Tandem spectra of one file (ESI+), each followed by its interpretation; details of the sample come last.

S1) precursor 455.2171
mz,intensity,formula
177.0555,100,C10H9O3+
145.0296,25,C9H5O2+
178.0586,20,
202.1073,14,C9H16NO4+
279.1695,13,C15H23N2O3+
207.1204,6,
453.2401,6,
103.0429,5,
183.1756,5,C12H23O+
117.0359,4,
146.0338,4,
253.0609,3,
149.0625,3,
239.1500,3,
339.2304,3,
428.0861,3,
201.0511,3,
179.0584,3,
185.1639,3,
213.1562,3,
233.1637,3,
161.0636,3,
185.0980,3,
208.1257,3,
266.1301,3,
216.1219,2,
363.0920,2,
453.2037,2,
Ion C25H31N2O6+, likely [M+H]+ of C25H30N2O6; structure open. Class: Cinnamic acids and derivatives. Estimated probability 0.92. RT = 235 s.
Candidates for C25H30N2O6 [M+H]+, with the chance of each: COc1cc(C=CC(=O)NCCCCCNC(=O)C=Cc2ccc(O)c(OC)c2)ccc1O (in silico) 0.21; not listed 0.79

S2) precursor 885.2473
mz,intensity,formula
885.2366,100,C40H46NaO21+ precursor
177.0539,34,C8H10NaO3+
343.0764,33,
579.1404,8,
199.0337,7,
597.1606,7,
344.0834,6,
385.0887,6,
580.1434,4,
351.0876,4,C20H15O6+
291.1294,3,
329.0802,3,
265.1534,2,
123.0420,2,C5H8NaO2+
178.0565,2,
139.0433,2,
308.0845,2,
279.1276,2,
311.0733,2,
622.0237,2,
258.1271,2,
260.1576,2,
367.1677,2,C24H24NaO2+
375.2756,2,
304.1364,2,
215.0916,2,C10H15O5+
604.2756,2,
690.2849,2,
[M+Na]+ of C40H46O21: COc1cc(C=CC(=O)OCC2OC(COC(C)=O)(OC3OC(COC(C)=O)C(OC(C)=O)C(O)C3OC(C)=O)C(OC(=O)C=Cc3ccc(O)c(OC)c3)C2O)ccc1O, or an isomer much like it. Estimated probability 0.92. RT = 281 s.
Candidates for C40H46O21 [M+Na]+, with the chance of each: COc1cc(C=CC(=O)OCC2OC(COC(C)=O)(OC3OC(COC(C)=O)C(OC(C)=O)C(O)C3OC(C)=O)C(OC(=O)C=Cc3ccc(O)c(OC)c3)C2O)ccc1O 0.17; COc1cc(C=CC(=O)OCC2OC(COC(C)=O)(OC3OC(COC(C)=O)C(O)C(OC(C)=O)C3OC(C)=O)C(OC(=O)C=Cc3ccc(O)c(OC)c3)C2O)ccc1O 0.10; COc1cc(C=CC(=O)OCC2OC(COC(C)=O)(OC3OC(COC(C)=O)C(OC(C)=O)C(OC(C)=O)C3O)C(OC(=O)C=Cc3ccc(O)c(OC)c3)C2O)ccc1O 0.06; COc1cc(C=CC(=O)OCC2OC(CO)(OC3OC(COC(C)=O)C(OC(C)=O)C(O)C3OC(C)=O)C(OC(=O)C=Cc3ccc(OC(C)=O)c(OC)c3)C2O)ccc1O (in silico) 0.04; not listed 0.63

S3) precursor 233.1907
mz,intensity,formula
107.0506,100,C7H7O+
135.0809,50,C9H11O+ (loss of C7H14)
163.1123,20,C11H15O+ (loss of C5H10)
108.0537,11,
164.1171,8,
136.0856,7,
121.0665,6,
149.0960,2,
The ion is C16H25O+. Estimated probability 1.00. RT = 381 s

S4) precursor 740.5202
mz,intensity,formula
599.5019,100,C39H67O4+
600.5046,43,
263.2356,30,
184.0725,26,C9H12O4+•
601.5018,24,
337.2784,14,C24H35N+•
135.1204,13,
306.2749,12,
123.1210,9,
163.1474,9,
109.1000,7,
250.1729,7,
245.2318,7,
121.1011,6,C9H13+
175.1463,6,
155.0151,5,
95.0897,5,
264.2388,5,
461.2074,5,
338.2883,5,
149.1338,5,C11H17+
516.4179,5,C29H59NO4P+
462.2136,4,
203.1083,4,C13H15O2+
227.1162,4,
341.2022,4,
575.4751,4,
163.1174,4,
The ion is C41H75NO8P+. Class: Glycerophospholipids. Estimated probability 0.98. RT = 458 s

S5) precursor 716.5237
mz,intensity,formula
575.5068,100,C37H67O4+
576.5095,42,
239.2357,12,
306.2812,10,C20H36NO+
263.2379,9,C18H31O+
577.5127,9,
337.2721,7,
123.1131,6,
109.1012,6,C8H13+
151.1488,5,C11H19+
313.2733,4,C19H37O3+
137.1324,4,C10H17+
184.0716,4,
264.2474,4,
95.0841,4,
282.2780,4,
575.4212,4,
573.4884,3,
621.5003,3,
133.0991,3,
163.1478,2,
135.1182,2,
193.1584,2,
165.1594,2,
Lipid: PE 34:2 (C39H74NO8P, [M+H]+). Only the total of carbons and double bonds is known. RT = 466 s

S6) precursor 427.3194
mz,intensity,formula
285.1856,100,C19H25O2+
187.1109,59,
191.1065,51,C12H15O2+
159.1160,45,
107.0859,44,C8H11+
409.3110,43,C28H41O2+ (loss of H2O)
145.1016,43,C11H13+
201.1275,38,C14H17O+
197.1338,35,C15H17+
173.0994,34,
199.1473,32,
267.1720,30,
135.1166,26,C10H15+
157.1017,26,C12H13+
119.0868,26,C9H11+
105.0703,25,C8H9+
171.1189,25,
131.0869,24,C10H11+
177.1278,24,C12H17O+
183.1127,24,
427.3158,23,
239.1819,22,C18H23+
227.1442,22,C16H19O+
133.1032,22,
229.1600,22,C16H21O+
149.0978,22,
161.1335,21,C12H17+
203.1049,21,
The ion is C28H43O3+. Class: Steroids and steroid derivatives. Estimated probability 1.00. RT = 441 s

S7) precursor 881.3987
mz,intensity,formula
177.0551,100,C10H9O3+
265.1541,79,C14H21N2O3+
441.2010,33,
266.1577,13,
178.0572,11,
442.2044,9,
291.1332,7,C15H19N2O4+
248.1273,3,
145.0288,3,
The ion is C48H57N4O12+. Class: Cinnamic acids and derivatives. Estimated probability 0.97. RT = 224 s.
Candidates for C24H28N2O6 [2M+H]+, with the chance of each: Diferuloyl putrescine, COc1cc(C=CC(=O)NCCCCNC(=O)C=Cc2ccc(O)c(OC)c2)ccc1O 0.30; not listed 0.70

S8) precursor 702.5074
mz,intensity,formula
561.4892,100,C36H65O4+
184.0742,52,C5H15NO4P+
562.4919,33,
263.2329,13,
306.2816,11,C20H36NO+
337.2690,9,
299.2646,8,
95.0880,7,
225.2214,5,C15H29O+
189.0943,5,
147.1170,5,C11H15+
161.1320,5,C12H17+
268.2627,5,C17H34NO+
611.3411,5,
109.1037,4,
121.0906,4,
137.1422,4,
282.2816,4,C18H36NO+
376.2484,4,C22H34NO4+
338.3904,4,
268.0559,4,
563.4999,4,
313.3711,4,
195.1341,4,
96.0890,4,
345.2454,4,
191.1035,4,
231.0614,4,
The ion is C38H73NO8P+. Class: Glycerophospholipids. Estimated probability 1.00. RT = 458 s

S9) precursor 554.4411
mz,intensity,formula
340.3199,100,C21H42NO2+
283.2615,35,
341.3241,27,
123.1181,15,C9H15+
102.0919,14,C5H12NO+
284.2647,9,
554.4454,9,C32H60NO6+ precursor
366.3391,4,
300.2920,4,
115.0404,3,
124.1199,2,
342.3257,2,
The ion is C32H60NO6+. Class: Fatty Acyls. Estimated probability 0.96. RT = 433 s

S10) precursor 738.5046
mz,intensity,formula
164.0090,100,C2H8NNaO4P+
597.4858,62,C37H66NaO4+
575.5023,45,
120.9675,35,
599.4983,30,
738.5067,30,C39H74NNaO8P+ precursor
695.4636,22,C37H69NaO8P+ (loss of C2H5N)
598.4939,22,
696.4623,16,C36H68NNaO8P+ (loss of C3H6)
576.5085,16,
600.5150,9,
439.2197,9,
601.5096,7,
239.2294,7,
337.2781,7,
182.0167,6,
263.2371,6,
577.5037,5,
415.2303,5,
138.9739,5,
109.1025,5,C8H13+
433.2335,5,C19H39NaO7P+
598.4327,4,
145.9992,4,C2H6NNaO3P+
306.2735,4,
133.0982,3,
615.4887,3,
381.3002,3,
Ion C39H74NNaO8P+, likely [M+Na]+ of C39H74NO8P; structure open. Class: Glycerophospholipids. Estimated probability 0.97. RT = 471 s

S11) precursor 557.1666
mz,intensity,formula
177.0556,100,C10H9O3+
145.0293,26,C9H5O2+
169.0508,13,C8H9O4+
178.0580,13,
285.0790,3,
146.0313,3,
109.0321,2,
The ion is C28H29O12+. Estimated probability 0.91. RT = 281 s

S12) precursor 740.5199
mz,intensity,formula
599.5034,100,C39H67O4+
600.5082,36,
184.0744,22,C5H15NO4P+
263.2441,21,
601.5084,18,
245.2260,11,C18H29+
95.0876,10,
306.2820,10,C20H36NO+
137.1334,9,C10H17+
121.1024,9,C9H13+
481.3006,9,
337.2710,9,
109.1044,7,
161.1297,6,
597.4976,6,
147.1167,6,C11H15+
135.1166,6,C10H15+
603.5287,5,
149.1321,5,C11H17+
203.1833,5,
153.1265,5,
126.1040,4,
131.0118,4,CH8O5P+
482.2922,4,C22H45NO8P+
198.9639,4,C3H4O8P+
238.1544,4,
273.1867,4,C18H25O2+
303.1199,4,
The ion is C41H75NO8P+. Class: Glycerophospholipids. Estimated probability 1.00. RT = 436 s

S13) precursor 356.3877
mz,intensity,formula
338.3789,100,C23H48N+ (loss of H2O)
296.3310,30,C20H42N+ (loss of C3H8O)
339.3815,24,
356.3908,16,C23H50NO+ precursor
297.3350,15,
311.2950,10,
354.3748,6,
354.4084,5,
312.2973,4,
258.1674,4,
100.1119,3,
340.3837,3,
123.1151,3,
116.1092,3,
102.0911,2,
Ion C23H50NO+, likely [M+H]+ of C23H49NO; structure open. Estimated probability 0.93. RT = 428 s

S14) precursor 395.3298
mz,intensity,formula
211.1481,100,C16H19+
251.1787,64,C19H23+
199.1485,53,C15H19+
157.1011,49,C12H13+
253.1959,44,C19H25+
197.1323,43,C15H17+
213.1628,39,
159.1163,39,C12H15+
185.1330,38,C14H17+
225.1630,34,
223.1495,33,C17H19+
183.1163,32,C14H15+
209.1315,29,
237.1624,28,
171.1172,26,C13H15+
145.1010,24,C11H13+
377.3186,23,
143.0862,23,C11H11+
169.1015,22,C13H13+
252.1825,21,
155.0849,20,
195.1182,19,C15H15+
293.2257,18,C22H29+
269.1867,18,
109.1030,18,
395.3284,15,C28H43O+ precursor
184.1209,15,
123.1182,15,C9H15+
The ion is C28H43O+. Class: Steroids and steroid derivatives. Estimated probability 1.00. RT = 431 s.
Candidates, with the chance of each: Cerevisterol, CC(C)C(C)C=CC(C)C1CCC2C3=CC(O)C4(O)CC(O)CCC4(C)C3CCC21C as [M+H-2H2O]+ 0.16; ergosta-5,7,22,24(28)-tetraen-3beta-ol, C=C(C=CC(C)C1CCC2C3=CC=C4CC(O)CCC4(C)C3CCC21C)C(C)C as [M+H]+ 0.14; 2beta,3beta,12alpha-trihydroxyergosta-7,22-diene, CC(C)C(C)C=CC(C)C1CCC2C3=CCC4CC(O)C(O)CC4(C)C3CC(O)C21C as [M+H-2H2O]+ 0.06; not listed 0.64

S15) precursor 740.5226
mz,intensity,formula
599.5085,100,C39H67O4+
600.5090,34,
263.2360,16,
601.5267,12,
306.2769,11,
184.0761,11,C12H10NO+
95.0900,8,
161.1298,8,
312.3600,8,
307.2847,6,
245.2261,6,C18H29+
337.2740,6,C21H37O3+
181.1655,5,
121.1038,5,
101.0750,5,
123.1080,5,
151.1515,5,
107.0865,4,C8H11+
581.2468,4,
133.1040,4,
163.1517,4,
109.1042,4,
338.2733,4,
147.1171,4,
189.1877,3,
317.2107,3,
599.3889,3,
362.3236,3,
The ion is C41H75NO8P+. Class: Glycerophospholipids. Estimated probability 1.00. RT = 454 s

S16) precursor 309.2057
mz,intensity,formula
191.1438,100,C13H19O+
147.1169,70,C11H15+
153.1272,61,C10H17O+
107.0515,59,
177.1267,37,
149.0966,33,C10H13O+
221.1169,32,C13H17O3+ (loss of C5H12O)
123.0455,31,C7H7O2+
193.1204,29,
121.0652,27,C8H9O+
131.0844,26,
179.1049,25,
95.0522,24,
109.0676,23,
107.0859,21,C8H11+
151.1122,21,C10H15O+
157.1004,21,
133.1033,19,
139.0768,19,C8H11O2+
135.1185,18,
202.1062,18,
291.1898,18,
97.0644,17,C6H9O+
119.0876,17,
145.1008,17,C11H13+
191.1146,16,
133.0677,15,
177.0909,15,C11H13O2+
The ion is C18H29O4+. Estimated probability 0.99. RT = 321 s

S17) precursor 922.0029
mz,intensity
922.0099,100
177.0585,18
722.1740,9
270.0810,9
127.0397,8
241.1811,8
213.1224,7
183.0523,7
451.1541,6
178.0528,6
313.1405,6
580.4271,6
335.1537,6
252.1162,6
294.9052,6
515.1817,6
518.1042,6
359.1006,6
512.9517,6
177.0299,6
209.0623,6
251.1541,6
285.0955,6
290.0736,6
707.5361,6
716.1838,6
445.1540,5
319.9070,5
Unknown. RT = 280 s

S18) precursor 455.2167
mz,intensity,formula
177.0551,100,C10H9O3+
145.0292,30,C9H5O2+
178.0576,11,
279.1700,8,C15H23N2O3+
117.0347,4,C8H5O+
149.0605,3,C9H9O2+
146.0332,3,
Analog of Diferuloyl putrescine (COc1cc(C=CC(=O)NCCCCNC(=O)C=Cc2ccc(O)c(OC)c2)ccc1O); mass difference +14.0157, +CH2. So [M+H]+ of C25H30N2O6. Reads as one more CH2 (methylated form or homolog). Treat the relationship as a lead only. RT = 238 s

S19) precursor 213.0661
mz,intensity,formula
185.0714,100,C11H9N2O+ (loss of CO)
213.0645,99,C12H9N2O2+ precursor
186.0577,26,
158.0584,13,
187.0563,5,
119.0508,3,
144.0484,3,
169.0770,3,C11H9N2+ (loss of CO2)
130.0690,3,
157.0762,3,C10H9N2+ (loss of C2O2)
130.0459,2,
145.0194,2,
117.0562,2,
184.0588,2,
195.0502,2,
C12H8N2O2, seen as [M+H]+. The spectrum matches 2-Amino-3H-phenoxazin-3-one, Nc1cc2nc3ccccc3oc-2cc1=O (MSI level 2). RT = 236 s

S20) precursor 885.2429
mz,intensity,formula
885.2463,100,C40H46NaO21+ precursor
343.0806,41,
177.0547,19,C10H9O3+
579.1439,14,
597.1616,10,
329.0860,6,
199.0382,6,C10H8NaO3+
344.0829,6,
385.0885,5,
580.1424,5,
345.0794,3,
178.0572,3,
403.1024,2,
169.0515,2,
598.1686,2,
330.0858,2,
235.1369,2,
386.1010,1,
110.0743,1,
825.2404,1,
582.1827,1,
476.1842,1,
195.1380,1,
445.2472,1,
386.0834,1,
301.1130,1,
579.0813,1,
149.0151,1,
[M+Na]+ of C40H46O21: COc1cc(C=CC(=O)OCC2OC(COC(C)=O)(OC3OC(COC(C)=O)C(OC(C)=O)C(O)C3OC(C)=O)C(OC(=O)C=Cc3ccc(O)c(OC)c3)C2O)ccc1O, or an isomer much like it. Class: Carboxylic acids and derivatives. Estimated probability 0.94. RT = 282 s.
Candidates for C40H46O21 [M+Na]+, with the chance of each: COc1cc(C=CC(=O)OCC2OC(COC(C)=O)(OC3OC(COC(C)=O)C(OC(C)=O)C(O)C3OC(C)=O)C(OC(=O)C=Cc3ccc(O)c(OC)c3)C2O)ccc1O 0.17; COc1cc(C=CC(=O)OCC2OC(COC(C)=O)(OC3OC(COC(C)=O)C(O)C(OC(C)=O)C3OC(C)=O)C(OC(=O)C=Cc3ccc(O)c(OC)c3)C2O)ccc1O 0.10; COc1cc(C=CC(=O)OCC2OC(COC(C)=O)(OC3OC(COC(C)=O)C(OC(C)=O)C(OC(C)=O)C3O)C(OC(=O)C=Cc3ccc(O)c(OC)c3)C2O)ccc1O 0.06; COc1cc(C=CC(=O)OCC2OC(CO)(OC3OC(COC(C)=O)C(OC(C)=O)C(O)C3OC(C)=O)C(OC(=O)C=Cc3ccc(OC(C)=O)c(OC)c3)C2O)ccc1O (in silico) 0.04; not listed 0.63

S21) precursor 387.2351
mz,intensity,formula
387.2345,100,C18H36NaO7+ precursor
369.2236,23,C18H34NaO6+ (loss of H2O)
187.0581,6,C6H12NaO5+
370.2272,3,
173.0811,3,C8H13O4+
351.2142,2,
329.2296,2,C16H34NaO5+ (loss of C2H2O2)
109.1062,1,
313.1609,1,
371.2332,1,
311.2158,1,
295.1520,1,
145.0499,1,
Ion C18H36NaO7+, likely [M+Na]+ of C18H36O7; structure open. Estimated probability 0.99. RT = 228 s.
Candidates for C18H36O7 [M+Na]+, with the chance of each: [(2R,3R,4R,5S)-2,3,4,5,6-pentahydroxyhexyl] dodecanoate, CCCCCCCCCCCC(=O)OCC(O)C(O)C(O)C(O)CO 0.30; CCCCCCCCCCCC(=O)OC(CO)C(O)C(O)C(O)CO 0.17; CCCCCCCCCCCC(=O)OC(C(O)CO)C(O)C(O)CO 0.08; not listed 0.45

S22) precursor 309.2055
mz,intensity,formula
245.1897,100,C17H25O+ (loss of CH2O2 + H2O)
175.1126,26,C12H15O+
246.1935,20,
109.0294,16,C6H5O2+
165.0900,16,
151.1118,15,C10H15O+
133.1023,14,C10H13+
291.1939,13,
217.1942,11,
149.0974,10,C10H13O+
193.1232,10,C12H17O2+
119.0849,10,C9H11+
105.0713,9,C8H9+
95.0495,8,C6H7O+
203.1077,8,
107.0504,8,C7H7O+
151.0755,8,C9H11O2+
177.1281,8,C12H17O+
125.0974,7,C8H13O+
131.0854,7,C10H11+
147.0814,7,C10H11O+
147.1186,6,
176.1126,6,
107.0875,6,
273.1809,6,
117.0716,6,
157.1020,6,C12H13+
123.0463,6,
The ion is C18H29O4+. Estimated probability 1.00. RT = 329 s

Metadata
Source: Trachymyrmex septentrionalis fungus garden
Acquired on: maXis
This injection: extract: dichloromethane:methanol 2:1; material: fungus garden; method: C18 reversed phase, ESI positive, maXis Q-TOF
Project: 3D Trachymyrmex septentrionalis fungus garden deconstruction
